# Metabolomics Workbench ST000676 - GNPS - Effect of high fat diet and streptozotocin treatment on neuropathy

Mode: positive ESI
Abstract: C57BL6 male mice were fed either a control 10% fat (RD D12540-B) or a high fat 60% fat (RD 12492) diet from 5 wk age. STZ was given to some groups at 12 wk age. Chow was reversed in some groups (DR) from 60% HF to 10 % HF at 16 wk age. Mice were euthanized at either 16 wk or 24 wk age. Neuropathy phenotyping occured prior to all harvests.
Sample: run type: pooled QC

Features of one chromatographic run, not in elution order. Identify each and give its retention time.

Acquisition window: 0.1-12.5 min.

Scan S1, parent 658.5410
119.086 1, 121.102 2, 131.085 2, 133.099 1, 147.114 3, 159.121 2, 161.133 1, 171.112 1, 175.156 1, 187.149 3, 189.161 2, 199.149 1, 201.124 1, 201.169 3, 203.180 3, 211.153 2, 217.160 2, 245.225 2, 267.210 7 <C20H27+>, 269.224 5, 285.227 10, 287.240 3, 287.260 2, 311.052 1, 311.257 7 <C19H35O3+>, 337.275 43 <C21H37O3+>, 339.291 49, 351.294 1, 359.261 5, 361.270 6, 411.309 1, 513.404 2, 549.495 2, 623.503 87 <C41H67O4+>, 641.511 63 <C41H69O5+>, 658.542 100 <C41H72NO5+ (precursor)>
Annotation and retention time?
The ion is C41H72NO5+. Class: Glycerolipids. Retention time: 7.3 min.

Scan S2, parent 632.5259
119.084 1, 123.118 2, 133.101 2, 147.117 1, 163.147 3, 173.134 2, 243.211 5 <C18H27+>, 245.226 1, 261.229 2, 263.236 2, 285.245 1, 311.250 1, 311.263 3, 333.243 1, 335.259 14 <C21H35O3+>, 337.270 31, 339.292 5, 477.374 1, 517.411 1, 597.485 100 <C39H65O4+>, 615.502 56, 617.297 1, 630.495 2, 632.525 59 <C39H70NO5+ (precursor)>
Which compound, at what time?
Ion C39H70NO5+, likely [M+NH4]+ of C39H66O5; structure open. Class: Glycerolipids. Retention time: 7.0 min.

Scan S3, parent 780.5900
118.123 1, 184.074 2, 294.312 1, 307.301 1, 315.264 1, 389.305 31 <C25H41O3+>, 392.290 13 <C24H40O4+•>, 512.316 2 <C27H47NO6P+>, 597.495 1, 639.566 9, 762.574 2, 778.123 2, 780.584 100 <C45H83NO7P+ (precursor)>
Identity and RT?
Precursor ion composition C45H83NO7P+; no structure assigned. Retention time: 7.7 min.

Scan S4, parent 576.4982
69.069 1, 81.071 2, 95.084 2, 109.103 1, 121.101 2, 123.112 1, 137.137 2, 145.094 1, 149.130 2, 173.132 3, 191.136 2, 209.156 2, 243.211 3, 245.227 1, 261.220 3, 277.210 1, 279.231 82 <C18H31O2+>, 279.300 2, 291.235 2, 355.263 1, 375.316 1, 377.267 1, 411.340 2, 417.377 3, 447.347 6 <C28H47O4+>, 461.351 2, 523.417 1, 523.466 6, 541.463 12 <C36H61O3+>, 559.471 93 <C36H63O4+>, 576.498 100 <C36H66NO4+ (precursor)>
Which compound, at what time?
Ion C36H66NO4+, likely [M+NH4]+ of C36H62O4; structure open. Class: Fatty Acyls. Retention time: 4.0 min.

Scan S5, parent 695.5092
512.445 11, 579.555 1, 580.540 12, 634.375 1, 635.455 1, 636.438 17 <C34H64NNaO6P+>, 695.510 100 <C37H73N2NaO6P+ (precursor)>
Annotation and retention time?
Lipid SM 32:2;O2 (C37H73N2O6P, [M+Na]+); chains and positions are not fixed. Retention time: 4.5 min.

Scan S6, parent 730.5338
184.074 31 <C5H15NO4P+>, 264.267 3, 265.263 2, 265.274 4, 266.277 1, 534.573 1, 548.536 2, 549.538 2, 550.531 2, 587.524 1, 588.537 2, 589.520 100 <C38H69O4+>, 712.581 9, 712.610 12, 728.240 1
Which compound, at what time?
The ion is C40H77NO8P+. Class: Glycerophospholipids. Retention time: 6.8 min.

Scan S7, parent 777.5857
184.075 4, 294.317 5, 295.319 3, 308.304 4, 385.272 83, 386.277 100 <C23H39NaO3+•>, 392.293 44 <C24H40O4+•>, 393.296 38 <C22H42NaO4+>, 467.331 3, 508.289 7, 509.295 8, 635.535 5, 635.576 3, 636.543 38, 759.555 7, 775.074 6
Which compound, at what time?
The ion is C44H82NaO9+. This ion alone may not settle the call. Retention time: 7.2 min.

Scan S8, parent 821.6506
638.582 13, 761.420 1, 762.581 20 <C43H82NNaO6P+>, 763.613 1, 821.650 100 <C46H91N2NaO6P+ (precursor)>
Identity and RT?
Ion C46H91N2NaO6P+, likely [M+Na]+ of C46H91N2O6P; structure open. Retention time: 7.6 min.

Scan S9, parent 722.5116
81.071 1, 129.049 1, 131.084 2, 133.103 1, 145.107 1, 171.119 1, 184.068 2, 185.069 1, 266.281 1, 359.258 27 <C23H35O3+>, 361.274 1, 362.252 1, 364.260 15 <C18H39NO4P+>, 482.276 3, 581.486 10, 722.514 100 <C41H73NO7P+ (precursor)>
Identity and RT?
The ion is C41H73NO7P+. Retention time: 6.3 min.

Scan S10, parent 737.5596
554.495 12, 596.471 1, 678.487 15 <C37H70NNaO6P+>, 737.559 100 <C40H79N2NaO6P+ (precursor)>
What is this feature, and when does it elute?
Ion C40H79N2NaO6P+, likely [M+Na]+ of C40H79N2O6P; structure open. Retention time: 5.7 min.

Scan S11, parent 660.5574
109.100 1, 119.086 1, 121.100 1, 135.121 1, 203.178 1, 261.222 1, 271.242 2, 281.247 1, 287.239 3, 289.248 2, 289.264 2, 311.259 3, 313.278 2, 315.274 1, 335.261 3, 337.274 18 <C21H37O3+>, 339.290 13 <C21H39O3+>, 361.279 5, 363.287 13, 365.304 3, 387.278 1, 625.521 100 <C41H69O4+>, 643.473 1, 643.527 66 <C41H71O5+>, 660.557 77 <C41H74NO5+ (precursor)>
Annotation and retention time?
Ion C41H74NO5+, likely [M+NH4]+ of C41H70O5; structure open. Retention time: 7.5 min.

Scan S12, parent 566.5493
139.044 2, 195.098 3, 236.237 27 <C16H30N+>, 241.101 2, 252.263 1, 254.250 5, 264.268 27 <C18H34N+>, 264.283 6, 282.278 6 <C18H36NO+>, 493.382 11, 518.535 5, 530.514 2, 530.533 10, 548.542 100 <C36H70NO2+>
What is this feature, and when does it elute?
Ion C36H72NO3+, likely [M+H]+ of C36H71NO3; structure open. Class: Sphingolipids. Retention time: 7.5 min.
